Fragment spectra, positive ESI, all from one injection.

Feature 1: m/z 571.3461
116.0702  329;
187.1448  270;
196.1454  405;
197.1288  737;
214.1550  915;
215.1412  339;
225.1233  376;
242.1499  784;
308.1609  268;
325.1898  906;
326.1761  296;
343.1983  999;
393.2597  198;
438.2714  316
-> Ion C26H47N6O8+, likely [M+H]+ of C26H46N6O8; structure open. Retention time: 207 s.
Annotated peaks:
- m/z 116.0702 C5H10NO2+
- m/z 187.1448 C9H19N2O2+
- m/z 197.1288 C10H17N2O2+
- m/z 214.1550 C10H20N3O2+
- m/z 215.1412 C13H17N3+•
- m/z 225.1233 C11H17N2O3+
- m/z 242.1499 C11H20N3O3+
- m/z 308.1609 C15H22N3O4+
- m/z 343.1983 C15H27N4O5+
- m/z 438.2714 C21H36N5O5+ (loss of C5H11NO3)

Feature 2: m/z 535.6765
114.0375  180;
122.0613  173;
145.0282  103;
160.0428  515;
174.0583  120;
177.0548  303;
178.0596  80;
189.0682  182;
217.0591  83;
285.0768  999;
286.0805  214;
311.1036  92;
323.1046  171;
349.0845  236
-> No annotation. Retention time: 207 s.

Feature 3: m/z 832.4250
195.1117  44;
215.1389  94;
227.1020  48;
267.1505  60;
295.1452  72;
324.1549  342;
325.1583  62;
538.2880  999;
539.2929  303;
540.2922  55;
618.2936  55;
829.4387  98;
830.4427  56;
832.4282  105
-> Ion C43H58N7O10+, likely [M+H]+ of C43H57N7O10; structure open. Retention time: 217 s.
Possible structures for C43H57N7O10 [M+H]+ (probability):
- CC(C)C(NC(=O)C1CCCN1C(=O)C(CCC(=O)O)NC(=O)C1CCCN1C(=O)C1CCCN1C(=O)C(Cc1ccccc1)NC(=O)C(N)Cc1ccccc1)C(=O)O (in silico) 18%
- something else 82%
Annotated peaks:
- m/z 215.1389 C10H19N2O3+
- m/z 227.1020 C10H15N2O4+
- m/z 295.1452 C18H19N2O2+
- m/z 324.1549 C15H22N3O5+
- m/z 538.2880 C25H40N5O8+
- m/z 618.2936 C33H40N5O7+
- m/z 832.4282 precursor

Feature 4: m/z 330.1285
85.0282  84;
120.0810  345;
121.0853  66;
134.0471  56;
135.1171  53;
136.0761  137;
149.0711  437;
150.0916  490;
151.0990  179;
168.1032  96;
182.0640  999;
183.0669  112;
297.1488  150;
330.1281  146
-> Putatively Ufiprazole (C17H19N3O2S, [M+H]+): COc1ccc2[nH]c(SCc3ncc(C)c(OC)c3C)nc2c1. Retention time: 220 s.
Annotated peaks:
- m/z 120.0810 C8H10N+
- m/z 136.0761 C8H10NO+ (piece *c1ncc(C)c(OC)c1C)
- m/z 149.0711 C8H9N2O+ (piece *c1nc2cc(OC)ccc2[nH]1)
- m/z 150.0916 C9H12NO+ (piece *Cc1ncc(C)c(OC)c1C)
- m/z 151.0990 C9H13NO+•
- m/z 182.0640 C9H12NOS+ (piece *SCc1ncc(C)c(OC)c1C)
- m/z 330.1281 precursor

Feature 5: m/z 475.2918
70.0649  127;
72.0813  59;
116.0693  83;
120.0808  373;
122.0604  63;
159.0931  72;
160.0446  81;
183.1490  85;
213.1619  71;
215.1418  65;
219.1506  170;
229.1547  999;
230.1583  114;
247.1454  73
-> Ion C25H39N4O5+, likely [M+H]+ of C25H38N4O5; structure open. Retention time: 222 s.
Possible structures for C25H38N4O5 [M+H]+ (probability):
- CCC(C)C(NC(=O)C1CCCN1C(=O)C(Cc1ccccc1)NC(=O)C(N)C(C)C)C(=O)O (in silico) 12%
- CC(C)CC(NC(=O)C1CCCN1C(=O)C(Cc1ccccc1)NC(=O)C(N)C(C)C)C(=O)O (in silico) 5%
- something else 83%
Annotated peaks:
- m/z 70.0649 C4H8N+
- m/z 72.0813 C4H10N+
- m/z 120.0808 C8H10N+
- m/z 122.0604 C7H8NO+
- m/z 183.1490 C10H19N2O+
- m/z 229.1547 C11H21N2O3+

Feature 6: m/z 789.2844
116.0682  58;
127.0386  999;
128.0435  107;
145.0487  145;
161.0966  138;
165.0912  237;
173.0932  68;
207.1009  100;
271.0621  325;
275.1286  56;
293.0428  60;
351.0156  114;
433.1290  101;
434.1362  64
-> No confident match or formula. Retention time: 224 s.

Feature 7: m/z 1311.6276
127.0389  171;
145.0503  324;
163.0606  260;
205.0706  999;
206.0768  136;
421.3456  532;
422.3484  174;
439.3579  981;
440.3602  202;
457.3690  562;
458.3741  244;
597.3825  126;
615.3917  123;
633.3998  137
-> The ion is C61H99O30+. Retention time: 239 s.
Annotated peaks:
- m/z 127.0389 C6H7O3+
- m/z 145.0503 C6H9O4+
- m/z 163.0606 C6H11O5+
- m/z 205.0706 C8H13O6+
- m/z 421.3456 C30H45O+
- m/z 439.3579 C30H47O2+
- m/z 457.3690 C30H49O3+

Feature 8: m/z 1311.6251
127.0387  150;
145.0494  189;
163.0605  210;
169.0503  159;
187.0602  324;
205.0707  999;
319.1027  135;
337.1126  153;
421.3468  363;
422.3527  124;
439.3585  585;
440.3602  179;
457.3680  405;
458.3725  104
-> The ion is C61H99O30+. Class: Organooxygen compounds. Retention time: 244 s.
Annotated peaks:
- m/z 127.0387 C6H7O3+
- m/z 145.0494 C6H9O4+
- m/z 163.0605 C6H11O5+
- m/z 169.0503 C8H9O4+
- m/z 187.0602 C8H11O5+
- m/z 205.0707 C8H13O6+
- m/z 319.1027 C13H19O9+
- m/z 337.1126 C13H21O10+
- m/z 421.3468 C30H45O+
- m/z 439.3585 C30H47O2+
- m/z 457.3680 C30H49O3+

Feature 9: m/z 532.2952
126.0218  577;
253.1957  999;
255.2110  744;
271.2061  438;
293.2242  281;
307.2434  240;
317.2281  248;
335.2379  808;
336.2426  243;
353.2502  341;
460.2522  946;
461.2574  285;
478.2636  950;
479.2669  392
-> Ion C26H46NO8S+, likely [M+H]+ of C26H45NO8S; structure open. Class: Steroids and steroid derivatives. Retention time: 249 s.
Annotated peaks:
- m/z 126.0218 C2H8NO3S+
- m/z 253.1957 C19H25+
- m/z 255.2110 C19H27+
- m/z 271.2061 C19H27O+
- m/z 317.2281 C21H33S+
- m/z 335.2379 C24H31O+ (loss of C2H15NO7S)
- m/z 353.2502 C21H37O2S+ (loss of C5H9NO6)
- m/z 460.2522 C26H38NO4S+ (loss of H8O4)
- m/z 478.2636 C26H40NO5S+ (loss of 3 H2O)

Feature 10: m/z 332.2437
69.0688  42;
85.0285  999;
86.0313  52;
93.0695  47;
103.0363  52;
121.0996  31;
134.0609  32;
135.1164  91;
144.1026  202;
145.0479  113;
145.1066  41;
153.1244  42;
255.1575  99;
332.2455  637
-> Fragments are those of a acylcarnitine. Mass fits CAR 10:0;O, C17H33NO5, as [M+H]+. Retention time: 250 s.
Annotated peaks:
- m/z 69.0688 C5H9+
- m/z 85.0285 C4H5O2+
- m/z 93.0695 C7H9+
- m/z 135.1164 C10H15+ (loss of C7H19NO5)
- m/z 144.1026 C7H14NO2+ (loss of C10H20O3)
- m/z 332.2455 precursor

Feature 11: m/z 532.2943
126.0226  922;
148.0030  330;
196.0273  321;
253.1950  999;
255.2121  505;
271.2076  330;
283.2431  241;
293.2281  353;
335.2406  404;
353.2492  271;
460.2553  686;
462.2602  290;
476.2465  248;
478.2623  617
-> Ion C26H46NO8S+, likely [M+H]+ of C26H45NO8S; structure open. Class: Steroids and steroid derivatives. Retention time: 251 s.
Annotated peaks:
- m/z 126.0226 C2H8NO3S+
- m/z 196.0273 C5H10NO5S+
- m/z 253.1950 C19H25+
- m/z 271.2076 C16H31OS+
- m/z 283.2431 C21H31+
- m/z 293.2281 C19H33S+
- m/z 335.2406 C21H35OS+ (loss of C5H11NO7)
- m/z 353.2492 C21H37O2S+ (loss of C5H9NO6)
- m/z 478.2623 C26H40NO5S+ (loss of 3 H2O)

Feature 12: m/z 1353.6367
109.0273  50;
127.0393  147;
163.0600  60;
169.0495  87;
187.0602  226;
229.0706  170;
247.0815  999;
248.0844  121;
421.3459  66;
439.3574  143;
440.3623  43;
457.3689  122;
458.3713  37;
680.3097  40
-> The ion is C63H101O31+. Retention time: 252 s.
Annotated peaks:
- m/z 127.0393 C6H7O3+
- m/z 163.0600 C6H11O5+
- m/z 169.0495 C8H9O4+
- m/z 187.0602 C8H11O5+
- m/z 229.0706 C10H13O6+
- m/z 247.0815 C10H15O7+
- m/z 421.3459 C30H45O+
- m/z 439.3574 C30H47O2+
- m/z 457.3689 C30H49O3+

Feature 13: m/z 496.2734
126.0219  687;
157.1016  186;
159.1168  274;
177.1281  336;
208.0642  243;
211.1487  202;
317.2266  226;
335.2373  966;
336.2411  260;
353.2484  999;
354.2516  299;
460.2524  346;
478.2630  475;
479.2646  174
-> The ion is C26H42NO6S+. Retention time: 254 s.
Annotated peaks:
- m/z 126.0219 C2H8NO3S+
- m/z 157.1016 C12H13+
- m/z 159.1168 C12H15+
- m/z 177.1281 C12H17O+
- m/z 208.0642 C7H14NO4S+
- m/z 211.1487 C16H19+
- m/z 317.2266 C24H29+ (loss of C2H13NO6S)
- m/z 335.2373 C24H31O+ (loss of C2H11NO5S)
- m/z 353.2484 C24H33O2+ (loss of C2H9NO4S)
- m/z 460.2524 C26H38NO4S+ (loss of 2 H2O)
- m/z 478.2630 C26H40NO5S+ (loss of H2O)

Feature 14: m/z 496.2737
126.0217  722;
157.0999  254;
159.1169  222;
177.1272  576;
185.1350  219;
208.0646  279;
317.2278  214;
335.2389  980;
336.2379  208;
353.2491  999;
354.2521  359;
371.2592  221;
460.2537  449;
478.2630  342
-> The ion is C26H42NO6S+. Class: Steroids and steroid derivatives. Retention time: 256 s.
Annotated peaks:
- m/z 126.0217 C2H8NO3S+
- m/z 159.1169 C12H15+
- m/z 177.1272 C12H17O+
- m/z 185.1350 C11H21S+
- m/z 208.0646 C7H14NO4S+
- m/z 335.2389 C21H35OS+ (loss of C5H7NO5)
- m/z 336.2379 C16H34NO6+ (loss of C10H8S)
- m/z 353.2491 C21H37O2S+ (loss of C5H5NO4)
- m/z 371.2592 C24H35O3+ (loss of C2H7NO3S)
- m/z 478.2630 C26H40NO5S+ (loss of H2O)

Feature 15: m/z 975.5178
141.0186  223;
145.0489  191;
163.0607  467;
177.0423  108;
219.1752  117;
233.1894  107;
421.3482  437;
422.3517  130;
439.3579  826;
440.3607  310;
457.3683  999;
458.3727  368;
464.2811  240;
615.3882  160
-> Ion C48H79O20+, likely [M+H]+ of C48H78O20; structure open. Retention time: 258 s.
Annotated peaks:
- m/z 141.0186 C6H5O4+
- m/z 145.0489 C6H9O4+
- m/z 163.0607 C6H11O5+
- m/z 219.1752 C15H23O+
- m/z 233.1894 C16H25O+
- m/z 421.3482 C30H45O+
- m/z 439.3579 C30H47O2+
- m/z 457.3683 C30H49O3+
- m/z 615.3882 C36H55O8+

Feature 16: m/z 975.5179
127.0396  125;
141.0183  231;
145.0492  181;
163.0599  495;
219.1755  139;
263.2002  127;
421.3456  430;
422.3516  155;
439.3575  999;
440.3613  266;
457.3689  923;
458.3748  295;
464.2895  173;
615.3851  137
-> Ion C48H79O20+, likely [M+H]+ of C48H78O20; structure open. Retention time: 259 s.
Annotated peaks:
- m/z 127.0396 C6H7O3+
- m/z 141.0183 C6H5O4+
- m/z 145.0492 C6H9O4+
- m/z 163.0599 C6H11O5+
- m/z 263.2002 C17H27O2+
- m/z 421.3456 C30H45O+
- m/z 439.3575 C30H47O2+
- m/z 457.3689 C30H49O3+

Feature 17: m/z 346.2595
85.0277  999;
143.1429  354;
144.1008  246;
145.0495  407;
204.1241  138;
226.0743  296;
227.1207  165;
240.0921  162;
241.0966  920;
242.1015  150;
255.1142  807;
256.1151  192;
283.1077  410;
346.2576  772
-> CAR 11:0;O, C18H35NO5, [M+H]+; acylcarnitine by its class-specific fragments. Retention time: 259 s.
Annotated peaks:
- m/z 85.0277 C4H5O2+
- m/z 143.1429 C9H19O+
- m/z 145.0495 C6H9O4+
- m/z 346.2576 precursor

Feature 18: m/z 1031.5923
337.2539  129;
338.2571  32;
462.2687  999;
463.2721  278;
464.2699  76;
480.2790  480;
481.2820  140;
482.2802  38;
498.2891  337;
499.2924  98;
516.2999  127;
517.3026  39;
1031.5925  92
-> The ion is C52H91N2O14S2+. Class: Steroids and steroid derivatives. Retention time: 264 s.
Annotated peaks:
- m/z 337.2539 C24H33O+
- m/z 1031.5925 precursor

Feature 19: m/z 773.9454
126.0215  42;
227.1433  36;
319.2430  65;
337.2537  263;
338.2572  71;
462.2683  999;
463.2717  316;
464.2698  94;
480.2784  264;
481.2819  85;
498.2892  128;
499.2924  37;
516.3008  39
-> No annotation. Retention time: 265 s.

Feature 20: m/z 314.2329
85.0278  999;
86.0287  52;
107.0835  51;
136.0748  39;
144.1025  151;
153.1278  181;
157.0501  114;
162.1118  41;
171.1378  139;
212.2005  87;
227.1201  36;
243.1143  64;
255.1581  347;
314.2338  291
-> CAR 10:1, C17H31NO4, [M+H]+; acylcarnitine by its class-specific fragments. Retention time: 269 s.
Annotated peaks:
- m/z 85.0278 C4H5O2+
- m/z 144.1025 C7H14NO2+ (loss of C10H18O2)
- m/z 153.1278 C10H17O+ (loss of C7H15NO3)
- m/z 157.0501 C7H9O4+ (loss of C10H23N)
- m/z 162.1118 C7H16NO3+ (loss of C10H16O)
- m/z 171.1378 C10H19O2+ (loss of C7H13NO2)
- m/z 212.2005 C13H26NO+ (loss of C4H6O3)
- m/z 255.1581 C14H23O4+ (loss of C3H9N)
- m/z 314.2338 precursor

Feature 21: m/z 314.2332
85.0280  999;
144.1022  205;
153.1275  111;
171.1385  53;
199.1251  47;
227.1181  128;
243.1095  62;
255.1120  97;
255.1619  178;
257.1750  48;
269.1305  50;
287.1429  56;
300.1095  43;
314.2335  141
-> The ion is C17H32NO4+. Class: Fatty Acyls. Retention time: 274 s.
Annotated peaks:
- m/z 85.0280 C4H5O2+
- m/z 144.1022 C7H14NO2+ (loss of C10H18O2)
- m/z 153.1275 C10H17O+ (loss of C7H15NO3)
- m/z 171.1385 C10H19O2+ (loss of C7H13NO2)
- m/z 257.1750 C14H25O4+ (loss of C3H7N)
- m/z 314.2335 precursor

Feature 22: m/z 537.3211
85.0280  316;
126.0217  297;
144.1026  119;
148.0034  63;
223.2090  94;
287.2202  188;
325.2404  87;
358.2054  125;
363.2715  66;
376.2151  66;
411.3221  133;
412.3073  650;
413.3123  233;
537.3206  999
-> Ion C25H49N2O8S+, likely [M+H]+ of C25H48N2O8S; structure open. Class: Fatty Acyls. Retention time: 276 s.
Possible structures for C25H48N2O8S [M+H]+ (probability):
- C[N+](C)(C)CC(CC(=O)[O-])OC(=O)CCCCCCCCCCCCCCC(=O)NCCS(=O)(=O)O (in silico) 22%
- something else 78%
Annotated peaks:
- m/z 85.0280 C4H5O2+
- m/z 126.0217 C2H8NO3S+
- m/z 144.1026 C7H14NO2+
- m/z 287.2202 C16H31O4+
- m/z 325.2404 C22H31NO+•
- m/z 358.2054 C18H32NO4S+ (loss of C7H17NO4)
- m/z 363.2715 C23H39OS+ (loss of C2H10N2O7)
- m/z 376.2151 C18H34NO5S+ (loss of C7H15NO3)
- m/z 411.3221 C23H43N2O4+ (loss of C2H6O4S)
- m/z 412.3073 C23H42NO5+ (loss of C2H7NO3S)
- m/z 537.3206 precursor

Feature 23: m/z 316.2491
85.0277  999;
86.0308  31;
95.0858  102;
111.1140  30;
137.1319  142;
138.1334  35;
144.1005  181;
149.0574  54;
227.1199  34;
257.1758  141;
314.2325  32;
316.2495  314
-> acylcarnitine; CAR 10:0; C17H33NO4; [M+H]+. Retention time: 278 s.
Annotated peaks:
- m/z 85.0277 C4H5O2+
- m/z 95.0858 C7H11+
- m/z 137.1319 C10H17+ (loss of C7H17NO4)
- m/z 257.1758 C14H25O4+ (loss of C3H9N)
- m/z 316.2495 precursor

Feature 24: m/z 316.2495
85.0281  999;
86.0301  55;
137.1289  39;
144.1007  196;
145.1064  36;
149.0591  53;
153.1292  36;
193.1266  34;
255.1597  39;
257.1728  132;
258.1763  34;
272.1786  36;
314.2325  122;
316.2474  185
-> CAR 10:0, C17H33NO4, [M+H]+; acylcarnitine by its class-specific fragments. Branching and the place of the chain on the backbone are not determined. Retention time: 282 s.
Annotated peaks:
- m/z 85.0281 C4H5O2+
- m/z 149.0591 C9H9O2+ (loss of C8H25NO2)
- m/z 316.2474 precursor

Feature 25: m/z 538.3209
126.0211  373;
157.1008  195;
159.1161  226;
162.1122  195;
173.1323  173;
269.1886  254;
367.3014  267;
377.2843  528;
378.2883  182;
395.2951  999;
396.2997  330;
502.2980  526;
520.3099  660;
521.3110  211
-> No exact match. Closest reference: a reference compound, CC(CCCC(C)C1CCC2C3C(O)CC4=CC(=O)CCC4(C)C3CCC12C)C(=O)O ([M+H]+ 431.3156), shifted by +107.0041 (+C2H5NO2S). 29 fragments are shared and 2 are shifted. So [M+H]+ of C29H47NO6S. Treat the relationship as a lead only. Retention time: 288 s.
Annotated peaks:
- m/z 157.1008 C12H13+
- m/z 159.1161 C12H15+
- m/z 173.1323 C13H17+
- m/z 269.1886 C19H25O+
- m/z 367.3014 C23H43OS+ (loss of C6H5NO5)
- m/z 377.2843 C27H37O+ (loss of C2H11NO5S)
- m/z 395.2951 C27H39O2+ (loss of C2H9NO4S)
- m/z 502.2980 C29H44NO4S+ (loss of 2 H2O)
- m/z 520.3099 C29H46NO5S+ (loss of H2O)

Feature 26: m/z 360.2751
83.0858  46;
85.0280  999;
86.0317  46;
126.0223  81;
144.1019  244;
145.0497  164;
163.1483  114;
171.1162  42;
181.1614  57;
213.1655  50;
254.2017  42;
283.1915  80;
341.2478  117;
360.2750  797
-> Lipid: CAR 12:0;O (C19H37NO5, [M+H]+). Only the carbons, unsaturation and extra oxygens of the chain are known. Retention time: 290 s.
Annotated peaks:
- m/z 83.0858 C6H11+
- m/z 85.0280 C4H5O2+
- m/z 144.1019 C7H14NO2+
- m/z 145.0497 C6H9O4+
- m/z 163.1483 C12H19+ (loss of C7H19NO5)
- m/z 171.1162 C13H15+ (loss of C6H23NO5)
- m/z 283.1915 C16H27O4+ (loss of C3H11NO)
- m/z 360.2750 precursor

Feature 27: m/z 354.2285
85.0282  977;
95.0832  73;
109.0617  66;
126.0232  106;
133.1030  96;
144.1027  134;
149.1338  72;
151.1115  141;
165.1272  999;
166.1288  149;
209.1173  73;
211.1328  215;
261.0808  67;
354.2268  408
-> [M+H]+ of CAR 12:3;O, C19H31NO5 (rule-based lipid annotation). Retention time: 290 s.
Annotated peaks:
- m/z 85.0282 C4H5O2+
- m/z 144.1027 C7H14NO2+
- m/z 151.1115 C10H15O+
- m/z 165.1272 C11H17O+ (loss of C8H15NO4)
- m/z 209.1173 C12H17O3+ (loss of C7H15NO2)
- m/z 211.1328 C12H19O3+ (loss of C7H13NO2)
- m/z 354.2268 precursor

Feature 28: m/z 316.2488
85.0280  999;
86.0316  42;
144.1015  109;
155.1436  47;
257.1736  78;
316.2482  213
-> Lipid: CAR 10:0 (C17H33NO4, [M+H]+). Retention time: 293 s.
Annotated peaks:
- m/z 85.0280 C4H5O2+
- m/z 144.1015 C7H14NO2+ (loss of C10H20O2)
- m/z 155.1436 C10H19O+ (loss of C7H15NO3)
- m/z 257.1736 C14H25O4+ (loss of C3H9N)
- m/z 316.2482 precursor

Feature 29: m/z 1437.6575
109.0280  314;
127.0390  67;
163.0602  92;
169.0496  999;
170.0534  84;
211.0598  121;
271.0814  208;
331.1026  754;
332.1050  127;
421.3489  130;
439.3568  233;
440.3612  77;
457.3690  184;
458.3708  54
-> [M+H]+, C67H104O33, CC(=O)OCC1OC(OC2C(O)COC(OC3C(O)C(C)(C)CC4C5=CCC6C7(C)CCC(OC8OC(C(=O)O)C(O)C(O)C8OC8OC(CO)C(O)C(O)C8OC8OC(CO)C(O)C(O)C8O)C(C)(CO)C7CCC6(C)C5(C)CCC43C)C2O)C(OC(C)=O)C(OC(C)=O)C1OC(C)=O, soyasaponin Ab [level 2] No standard was run, so an isomer is possible. (Lipids and lipid-like molecules > Prenol lipids). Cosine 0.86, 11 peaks. Retention time: 293 s.

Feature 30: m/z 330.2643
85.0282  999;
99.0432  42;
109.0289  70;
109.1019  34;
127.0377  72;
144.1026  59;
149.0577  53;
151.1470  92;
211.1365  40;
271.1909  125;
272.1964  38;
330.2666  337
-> CAR 11:0, C18H35NO4, [M+H]+; acylcarnitine by its class-specific fragments. Branching and the place of the chain on the backbone are not determined. Retention time: 299 s.
Annotated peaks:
- m/z 85.0282 C4H5O2+
- m/z 99.0432 C5H7O2+
- m/z 109.0289 C6H5O2+
- m/z 144.1026 C7H14NO2+ (loss of C11H22O2)
- m/z 151.1470 C11H19+ (loss of C7H17NO4)
- m/z 271.1909 C15H27O4+ (loss of C3H9N)
- m/z 330.2666 precursor

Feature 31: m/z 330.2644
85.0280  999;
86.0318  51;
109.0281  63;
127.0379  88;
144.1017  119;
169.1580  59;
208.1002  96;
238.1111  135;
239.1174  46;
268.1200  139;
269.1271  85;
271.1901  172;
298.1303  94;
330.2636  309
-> Fragments are those of a acylcarnitine. Mass fits CAR 11:0, C18H35NO4, as [M+H]+. Retention time: 303 s.
Annotated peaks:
- m/z 85.0280 C4H5O2+
- m/z 109.0281 C6H5O2+
- m/z 127.0379 C6H7O3+
- m/z 144.1017 C7H14NO2+ (loss of C11H22O2)
- m/z 169.1580 C11H21O+ (loss of C7H15NO3)
- m/z 271.1901 C15H27O4+ (loss of C3H9N)
- m/z 330.2636 precursor

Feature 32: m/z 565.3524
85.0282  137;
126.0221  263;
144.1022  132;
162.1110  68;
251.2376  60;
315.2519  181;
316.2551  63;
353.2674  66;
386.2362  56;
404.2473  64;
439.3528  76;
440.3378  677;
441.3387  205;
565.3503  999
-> Ion C27H53N2O8S+, likely [M+H]+ of C27H52N2O8S; structure open. Retention time: 303 s.
Possible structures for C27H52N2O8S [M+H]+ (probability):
- C[N+](C)(C)CC(CC(=O)[O-])OC(=O)CCCCCCCCCCCCCCCCC(=O)NCCS(=O)(=O)O (in silico) 22%
- something else 78%
Annotated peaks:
- m/z 85.0282 C4H5O2+
- m/z 126.0221 C2H8NO3S+
- m/z 144.1022 C7H14NO2+
- m/z 251.2376 C17H31O+
- m/z 315.2519 C18H35O4+
- m/z 353.2674 C21H37O4+
- m/z 386.2362 C20H36NO4S+ (loss of C7H17NO4)
- m/z 404.2473 C20H38NO5S+ (loss of C7H15NO3)
- m/z 439.3528 C25H47N2O4+ (loss of C2H6O4S)
- m/z 440.3378 C25H46NO5+ (loss of C2H7NO3S)
- m/z 565.3503 precursor

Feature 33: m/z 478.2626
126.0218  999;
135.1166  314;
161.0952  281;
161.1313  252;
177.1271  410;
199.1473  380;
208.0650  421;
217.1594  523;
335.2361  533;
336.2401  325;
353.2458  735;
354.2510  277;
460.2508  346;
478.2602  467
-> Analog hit: taurohyocholic acid | CC(CCC(=O)NCCS(=O)(=O)O)C1CCC2C3C(O)C(O)C4CC(O)CCC4(C)C3CCC12C | [M+H-2H2O]+ | delta -2.0157 | -H2. (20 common, 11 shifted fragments) Ion formula C26H40NO5S+. Treat the relationship as a lead only. Retention time: 306 s.
Annotated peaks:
- m/z 126.0218 C2H8NO3S+
- m/z 135.1166 C10H15+
- m/z 161.0952 C11H13O+
- m/z 177.1271 C12H17O+
- m/z 199.1473 C15H19+
- m/z 335.2361 C24H31O+ (loss of C2H9NO4S)
- m/z 353.2458 C24H33O2+ (loss of C2H7NO3S)
- m/z 460.2508 C26H38NO4S+ (loss of H2O)
- m/z 478.2602 precursor

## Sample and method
Species: Acinonyx jubatus
Mass spectrometer: maXis
Material: feces
Treatment: Special Beef diet
Health: healthy
Data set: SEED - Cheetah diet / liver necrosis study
